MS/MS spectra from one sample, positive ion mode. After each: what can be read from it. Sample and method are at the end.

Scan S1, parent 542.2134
strong (>30%): 138.0914 [C8H12NO+] 166.0864 [C9H12NO2+] 339.0979 [C18H15N2O5+] 359.1251 [C18H19N2O6+] 492.1766 [C26H26N3O7+ loss of CH6O2]
medium (5-30%): 96.0809 [C6H10N+] 110.0966 [C7H12N+] 120.0807 [C8H10N+] 137.0598 [C8H9O2+] 281.0908 283.1079 [C16H15N2O3+] 295.1075 [C17H15N2O3+] 299.1029 [C16H15N2O4+] 309.0887 311.1021 [C17H15N2O4+] 327.0975 [C17H15N2O5+] 341.1132 [C18H17N2O5+] 371.1227 [C16H21NO9+•] 418.1765 [C24H24N3O4+] 446.1717 [C25H24N3O5+ loss of C2H8O4] 464.1841 524.2004
ID: Likely formula C27H31N3O9 ([M+H]+, ion C27H32N3O9+). (p = 0.97). Retention 163 s.

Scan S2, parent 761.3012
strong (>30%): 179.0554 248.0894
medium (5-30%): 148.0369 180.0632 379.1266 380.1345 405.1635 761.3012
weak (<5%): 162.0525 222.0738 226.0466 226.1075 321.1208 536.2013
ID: Unknown. Retention 163 s.

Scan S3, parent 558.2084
strong (>30%): 136.0757 [C8H10NO+] 311.1015 312.1101 313.1178 [C17H17N2O4+] 339.0990 340.1064 [C19H13F3N3+] 341.1138 371.1238 480.1774 508.1719 [C25H21F3N7O2+ loss of CH6O2] 512.2035 [C25H25F3N7O2+ loss of CH2O2] 540.1976 [C26H25F3N7O3+ loss of H2O]
medium (5-30%): 108.0807 [C7H10N+] 138.0916 [C8H12NO+] 150.0915 [C9H12NO+] 164.0702 166.0867 168.0660 259.1080 [C14H15N2O3+] 281.0926 391.1137 462.1685
ID: Formula C26H26F3N7O4 ([M+H]+), rings plus double bonds: 16. No structure assigned. Retention 165 s.

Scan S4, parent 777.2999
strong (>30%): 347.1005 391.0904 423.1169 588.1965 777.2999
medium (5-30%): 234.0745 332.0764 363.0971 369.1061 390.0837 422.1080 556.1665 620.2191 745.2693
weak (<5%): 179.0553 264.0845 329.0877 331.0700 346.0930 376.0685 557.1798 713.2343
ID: Unassigned. Retention 168 s.

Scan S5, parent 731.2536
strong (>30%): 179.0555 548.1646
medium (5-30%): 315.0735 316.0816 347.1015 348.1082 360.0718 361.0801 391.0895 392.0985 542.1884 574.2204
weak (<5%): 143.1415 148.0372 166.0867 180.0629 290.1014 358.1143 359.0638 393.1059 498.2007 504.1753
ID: No confident match or formula. Retention 170 s.

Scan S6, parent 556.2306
strong (>30%): 138.0914 [C8H12NO+] 166.0865 [C9H12NO2+] 339.0979 [C18H15N2O5+] 359.1241 [C18H19N2O6+] 464.1820 [C25H26N3O6+ loss of C3H8O3] 492.1767 [C26H26N3O7+ loss of C2H8O2]
medium (5-30%): 96.0808 [C6H10N+] 110.0965 [C7H12N+] 120.0810 [C8H10N+] 136.0758 [C8H10NO+] 281.0923 [C16H13N2O3+] 283.1077 [C16H15N2O3+] 293.0920 [C17H13N2O3+] 295.1072 [C17H15N2O3+] 311.1024 [C17H15N2O4+] 321.0869 [C18H13N2O4+] 327.0980 [C17H15N2O5+] 371.1239 [C19H19N2O6+] 399.1178 [C20H19N2O7+] 418.1759 [C24H24N3O4+] 446.1709 [C25H24N3O5+] 524.2023 [C27H30N3O8+ loss of CH4O]
ID: Likely formula C28H33N3O9 ([M+H]+, ion C28H34N3O9+). (p = 0.96). Retention 173 s.

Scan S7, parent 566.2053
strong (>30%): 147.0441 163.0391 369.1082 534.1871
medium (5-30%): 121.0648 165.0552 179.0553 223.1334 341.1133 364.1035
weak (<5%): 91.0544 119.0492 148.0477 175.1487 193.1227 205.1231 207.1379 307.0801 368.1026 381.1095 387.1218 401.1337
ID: No annotation. Retention 175 s.

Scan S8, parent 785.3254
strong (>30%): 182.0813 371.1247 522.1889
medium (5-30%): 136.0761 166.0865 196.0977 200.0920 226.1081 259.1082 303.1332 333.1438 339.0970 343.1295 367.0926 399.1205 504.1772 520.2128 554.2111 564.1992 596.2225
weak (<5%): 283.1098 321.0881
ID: Not annotated. Retention 176 s.

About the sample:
Source: Cucumis melo
Mass spectrometer: Q Exactive
Sample: treatment: Pseudomonas 3610; material: leaf 6
Study: bacterized plants
Repository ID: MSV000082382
